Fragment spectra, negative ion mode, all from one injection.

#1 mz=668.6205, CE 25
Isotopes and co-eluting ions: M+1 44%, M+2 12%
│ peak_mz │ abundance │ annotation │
│ 339.3265 │ 4 │ C22H43O2- │
│ 364.3580 │ 12 │ C24H46NO- │
│ 590.5906 │ 6 │  │
│ 622.6145 │ 100 │ C40H80NO3- loss of CH2O2 │
│ 622.7205 │ 3 │  │
Annotation: Composition C41H82NO5-; not identified further. Estimated probability 1.00. RT = 13.4 min

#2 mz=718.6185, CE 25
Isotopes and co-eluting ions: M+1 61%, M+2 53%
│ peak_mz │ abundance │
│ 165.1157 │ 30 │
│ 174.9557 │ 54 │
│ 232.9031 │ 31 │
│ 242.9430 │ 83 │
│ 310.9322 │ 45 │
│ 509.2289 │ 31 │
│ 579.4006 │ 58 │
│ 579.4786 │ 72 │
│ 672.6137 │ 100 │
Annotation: Unknown. RT = 13.0 min

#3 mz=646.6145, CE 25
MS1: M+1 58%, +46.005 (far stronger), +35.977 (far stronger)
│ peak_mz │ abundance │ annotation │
│ 102.9551 │ 2 │  │
│ 237.2224 │ 21 │ C16H29O- │
│ 263.2376 │ 15 │ C18H31O- │
│ 266.2496 │ 3 │  │
│ 268.2649 │ 3 │ C17H34NO- │
│ 306.9215 │ 2 │  │
│ 347.3323 │ 16 │ C24H43O- │
│ 364.3580 │ 14 │ C24H46NO- │
│ 365.3434 │ 10 │ C24H45O2- │
│ 390.3745 │ 63 │ C26H48NO- │
│ 406.3689 │ 11 │ C26H48NO2- │
│ 598.5927 │ 6 │ C41H76NO- loss of CH4O2 │
│ 614.5888 │ 10 │ C41H76NO2- loss of CH4O │
│ 616.6038 │ 18 │ C41H78NO2- loss of CH2O │
│ 646.6146 │ 100 │ C42H80NO3- (precursor) │
Annotation: Composition C42H80NO3-; not identified further. Estimated probability 1.00. RT = 13.0 min

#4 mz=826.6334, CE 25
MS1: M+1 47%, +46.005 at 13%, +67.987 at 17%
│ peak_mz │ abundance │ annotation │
│ 281.2485 │ 100 │ C18H33O2- │
│ 309.2799 │ 5 │ C20H37O2- │
│ 337.3110 │ 3 │  │
│ 365.3424 │ 32 │ C24H45O2- │
│ 562.3879 │ 5 │ C29H57NO7P- │
│ 826.6351 │ 14 │ C47H89NO8P- (precursor) │
Annotation: Composition C47H89NO8P-; not identified further. Estimated probability 1.00. RT = 13.0 min

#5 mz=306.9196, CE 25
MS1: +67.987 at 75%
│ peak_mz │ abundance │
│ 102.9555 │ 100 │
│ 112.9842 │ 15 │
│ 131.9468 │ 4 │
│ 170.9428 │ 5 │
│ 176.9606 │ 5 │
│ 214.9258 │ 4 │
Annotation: No confident match or formula. RT = 13.3 min

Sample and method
Organism: Homo sapiens
MS platform: Thermo Q Exactive Orbitrap
Sample: material: renal cancer cells; method: negative ion mode; extract: methanol-chloroform lipid extraction; strain: RCC4; genotype: STBD1 knockdown (shSTBD1); medium: DMEM with 10% fetal bovine serum
Dataset: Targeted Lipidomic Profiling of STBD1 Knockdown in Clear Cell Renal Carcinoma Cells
